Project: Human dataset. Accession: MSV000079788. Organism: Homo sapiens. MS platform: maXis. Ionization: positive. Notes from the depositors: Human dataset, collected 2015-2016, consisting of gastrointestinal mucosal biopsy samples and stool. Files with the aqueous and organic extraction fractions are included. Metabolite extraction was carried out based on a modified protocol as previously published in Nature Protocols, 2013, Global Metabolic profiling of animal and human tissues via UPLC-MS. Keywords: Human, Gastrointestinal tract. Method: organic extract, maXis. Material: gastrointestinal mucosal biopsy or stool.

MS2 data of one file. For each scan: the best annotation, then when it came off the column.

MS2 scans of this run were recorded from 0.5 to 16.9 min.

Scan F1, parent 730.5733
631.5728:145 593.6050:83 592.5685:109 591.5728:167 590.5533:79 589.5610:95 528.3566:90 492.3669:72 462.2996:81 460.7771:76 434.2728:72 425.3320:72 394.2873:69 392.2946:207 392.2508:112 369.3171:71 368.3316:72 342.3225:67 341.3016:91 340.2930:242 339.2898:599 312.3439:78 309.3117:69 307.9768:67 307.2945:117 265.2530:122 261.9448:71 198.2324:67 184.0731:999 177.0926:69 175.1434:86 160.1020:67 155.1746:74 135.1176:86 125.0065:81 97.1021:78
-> Fragments: 591.5728 C39H75O3+, 341.3016 C21H41O3+, 339.2898 C21H39O3+, 265.2530 C18H33O+. Composition C41H81NO7P+; not identified further. Confidence 0.98. It comes off at 12.43 min.

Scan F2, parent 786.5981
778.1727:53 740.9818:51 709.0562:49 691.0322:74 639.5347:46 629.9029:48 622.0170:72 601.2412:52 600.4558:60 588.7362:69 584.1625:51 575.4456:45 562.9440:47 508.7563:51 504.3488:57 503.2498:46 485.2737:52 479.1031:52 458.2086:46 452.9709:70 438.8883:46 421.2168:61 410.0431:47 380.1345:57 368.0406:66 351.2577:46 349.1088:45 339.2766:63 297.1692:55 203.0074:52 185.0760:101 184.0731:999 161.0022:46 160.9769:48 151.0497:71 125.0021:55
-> phosphatidylcholine; PC 36:2; C44H84NO8P; [M+H]+. It comes off at 7.16 min.

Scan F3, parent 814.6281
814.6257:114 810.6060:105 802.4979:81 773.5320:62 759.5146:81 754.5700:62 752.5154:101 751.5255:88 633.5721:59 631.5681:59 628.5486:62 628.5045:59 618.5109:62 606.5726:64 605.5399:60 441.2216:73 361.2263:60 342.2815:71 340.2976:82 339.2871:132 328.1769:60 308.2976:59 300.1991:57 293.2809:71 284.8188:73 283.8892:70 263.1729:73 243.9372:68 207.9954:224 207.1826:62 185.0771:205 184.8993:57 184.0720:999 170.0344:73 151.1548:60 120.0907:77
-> Fragment formulas: 754.5700 C43H81NO7P+, 628.5045 C36H71NO5P+, 618.5109 C38H68NO5+, 340.2976 C24H38N+, 339.2871 C21H39O3+, 293.2809 C20H37O+. PC 38:2, C46H88NO8P, [M+H]+; phosphatidylcholine by its class-specific fragments. It comes off at 13.20 min.

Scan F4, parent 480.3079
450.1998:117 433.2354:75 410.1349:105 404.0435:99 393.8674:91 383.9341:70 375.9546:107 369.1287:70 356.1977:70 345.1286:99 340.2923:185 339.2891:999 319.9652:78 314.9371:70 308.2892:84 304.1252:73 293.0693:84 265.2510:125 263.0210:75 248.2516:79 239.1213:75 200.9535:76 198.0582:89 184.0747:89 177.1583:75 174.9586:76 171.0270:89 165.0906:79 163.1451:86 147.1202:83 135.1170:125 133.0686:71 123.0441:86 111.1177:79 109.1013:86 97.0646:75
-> Composition C23H47NO7P+; not identified further. Class: Glycerophospholipids. Confidence 0.96. It comes off at 6.99 min.

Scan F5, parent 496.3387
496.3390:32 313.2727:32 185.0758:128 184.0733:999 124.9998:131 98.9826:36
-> Composition C24H51NO7P+; not identified further. Class: Glycerophospholipids. Confidence 0.99. It comes off at 6.78 min.

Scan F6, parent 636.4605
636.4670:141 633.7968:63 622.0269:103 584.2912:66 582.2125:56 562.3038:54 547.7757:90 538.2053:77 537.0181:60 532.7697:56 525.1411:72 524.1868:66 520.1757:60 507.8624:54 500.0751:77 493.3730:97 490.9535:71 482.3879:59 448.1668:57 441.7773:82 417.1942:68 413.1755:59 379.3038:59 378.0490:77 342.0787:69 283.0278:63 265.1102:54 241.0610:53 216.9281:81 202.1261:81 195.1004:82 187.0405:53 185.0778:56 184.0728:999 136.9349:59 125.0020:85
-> Level 3: PC 25:0 | C33H66NO8P | [M+H]+. It comes off at 8.66 min.

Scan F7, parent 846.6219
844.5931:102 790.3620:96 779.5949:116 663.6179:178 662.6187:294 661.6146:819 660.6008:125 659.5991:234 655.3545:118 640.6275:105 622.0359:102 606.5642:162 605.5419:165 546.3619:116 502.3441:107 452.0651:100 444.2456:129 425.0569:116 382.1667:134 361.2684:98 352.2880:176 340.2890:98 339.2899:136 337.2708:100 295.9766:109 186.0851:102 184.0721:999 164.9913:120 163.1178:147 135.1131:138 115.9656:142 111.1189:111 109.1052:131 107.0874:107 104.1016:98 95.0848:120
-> Peaks explained: 661.6146 C43H81O4+, 659.5991 C43H79O4+. PS 40:1, C46H88NO10P, [M+H]+; phosphatidylserine by its class-specific fragments. It comes off at 12.31 min.

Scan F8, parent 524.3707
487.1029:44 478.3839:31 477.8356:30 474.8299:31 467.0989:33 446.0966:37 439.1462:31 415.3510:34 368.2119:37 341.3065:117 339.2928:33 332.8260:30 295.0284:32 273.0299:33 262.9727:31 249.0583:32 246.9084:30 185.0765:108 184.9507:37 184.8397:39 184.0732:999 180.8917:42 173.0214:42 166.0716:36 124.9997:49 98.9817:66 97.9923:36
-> Composition C26H55NO7P+; not identified further. Class: Glycerophospholipids. Confidence 0.99. It comes off at 7.58 min.

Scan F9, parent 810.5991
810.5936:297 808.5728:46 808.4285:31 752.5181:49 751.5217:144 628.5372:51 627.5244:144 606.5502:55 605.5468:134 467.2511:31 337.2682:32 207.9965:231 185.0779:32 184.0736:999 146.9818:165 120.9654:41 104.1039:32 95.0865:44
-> Composition C44H86NNaO8P+; not identified further. Class: Glycerophospholipids. Confidence 0.95. It comes off at 12.47 min.

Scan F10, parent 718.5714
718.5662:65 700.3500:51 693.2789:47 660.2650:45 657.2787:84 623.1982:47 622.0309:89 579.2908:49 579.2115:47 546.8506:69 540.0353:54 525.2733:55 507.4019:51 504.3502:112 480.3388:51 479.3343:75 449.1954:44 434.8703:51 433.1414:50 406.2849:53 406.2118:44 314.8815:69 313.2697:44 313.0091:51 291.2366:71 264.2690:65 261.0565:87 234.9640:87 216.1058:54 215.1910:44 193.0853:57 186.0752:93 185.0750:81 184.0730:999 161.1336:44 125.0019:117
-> Fragments: 264.2690 C18H34N+, 193.0853 C11H13O3+. ether phosphatidylcholine; PC O-32:1; C40H80NO7P; [M+H]+. It comes off at 10.18 min.

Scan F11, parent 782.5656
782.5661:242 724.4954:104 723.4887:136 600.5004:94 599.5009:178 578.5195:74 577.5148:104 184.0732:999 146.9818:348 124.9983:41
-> Composition C42H82NNaO8P+; not identified further. Confidence 0.97. It comes off at 9.86 min.

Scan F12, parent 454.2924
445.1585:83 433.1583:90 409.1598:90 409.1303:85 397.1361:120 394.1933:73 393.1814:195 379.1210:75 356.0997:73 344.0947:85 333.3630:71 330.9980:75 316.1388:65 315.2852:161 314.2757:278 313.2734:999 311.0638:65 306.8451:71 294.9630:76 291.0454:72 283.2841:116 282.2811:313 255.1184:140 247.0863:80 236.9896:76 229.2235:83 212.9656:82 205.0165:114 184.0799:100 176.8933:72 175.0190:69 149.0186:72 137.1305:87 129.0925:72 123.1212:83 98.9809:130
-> lysophosphatidylethanolamine; LPE 16:0; C21H44NO7P; [M+H]+. The spectrum gives chain length, not branching or attachment site. It comes off at 6.87 min.

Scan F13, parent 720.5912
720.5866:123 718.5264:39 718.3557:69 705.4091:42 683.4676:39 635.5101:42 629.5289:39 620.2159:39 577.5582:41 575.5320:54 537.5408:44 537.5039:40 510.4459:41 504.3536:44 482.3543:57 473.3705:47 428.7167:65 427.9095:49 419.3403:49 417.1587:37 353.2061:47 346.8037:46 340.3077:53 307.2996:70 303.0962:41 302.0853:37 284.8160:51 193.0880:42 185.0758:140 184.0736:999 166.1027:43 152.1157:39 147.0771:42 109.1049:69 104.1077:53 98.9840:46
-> ether phosphatidylcholine; PC O-32:0; C40H82NO7P; [M+H]+. It comes off at 12.21 min.

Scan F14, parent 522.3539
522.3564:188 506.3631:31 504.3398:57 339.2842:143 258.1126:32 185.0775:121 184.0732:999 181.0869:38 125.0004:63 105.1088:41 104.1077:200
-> Lipid: LPC 18:1 (C26H52NO7P, [M+H]+). It comes off at 7.21 min.

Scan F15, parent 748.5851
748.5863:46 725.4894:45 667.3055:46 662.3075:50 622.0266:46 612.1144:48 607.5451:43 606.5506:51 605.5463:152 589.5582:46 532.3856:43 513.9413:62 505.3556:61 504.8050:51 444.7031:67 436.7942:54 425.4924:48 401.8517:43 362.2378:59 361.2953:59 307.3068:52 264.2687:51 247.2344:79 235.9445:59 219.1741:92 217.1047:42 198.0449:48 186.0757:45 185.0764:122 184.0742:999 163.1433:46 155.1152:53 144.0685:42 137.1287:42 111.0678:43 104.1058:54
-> Peaks explained: 605.5463 C39H73O4+, 219.1741 C15H23O+. [M+H]+ of PC 33:0, C41H82NO8P (rule-based lipid annotation). It comes off at 10.65 min.

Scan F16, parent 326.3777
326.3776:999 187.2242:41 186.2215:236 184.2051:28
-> Fragment formulas: 186.2215 C12H28N+, 184.2051 C12H26N+. [M]+ of C22H48N: Didecyl-dimethylammonium, CCCCCCCCCC[N+](C)(C)CCCCCCCCCC, or an isomer much like it. Class: Organonitrogen compounds. Confidence 0.95. It comes off at 8.38 min.
Chance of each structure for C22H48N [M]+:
  Didecyl-dimethylammonium, CCCCCCCCCC[N+](C)(C)CCCCCCCCCC: 48%
  something else: 52%

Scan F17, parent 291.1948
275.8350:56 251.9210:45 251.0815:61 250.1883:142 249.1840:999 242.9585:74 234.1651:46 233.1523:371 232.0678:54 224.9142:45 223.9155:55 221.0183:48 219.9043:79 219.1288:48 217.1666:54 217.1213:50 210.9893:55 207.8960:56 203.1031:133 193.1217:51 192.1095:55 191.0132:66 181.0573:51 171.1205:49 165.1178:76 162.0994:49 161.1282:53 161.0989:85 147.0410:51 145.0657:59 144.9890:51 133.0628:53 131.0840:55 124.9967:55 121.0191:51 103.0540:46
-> Composition C18H27O3+; not identified further. Confidence 0.99. It comes off at 6.80 min.

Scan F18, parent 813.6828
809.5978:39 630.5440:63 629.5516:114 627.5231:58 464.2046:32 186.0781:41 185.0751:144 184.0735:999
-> Level 3: SM 42:2;O2 | C47H93N2O6P | [M+H]+. It comes off at 10.07 min.
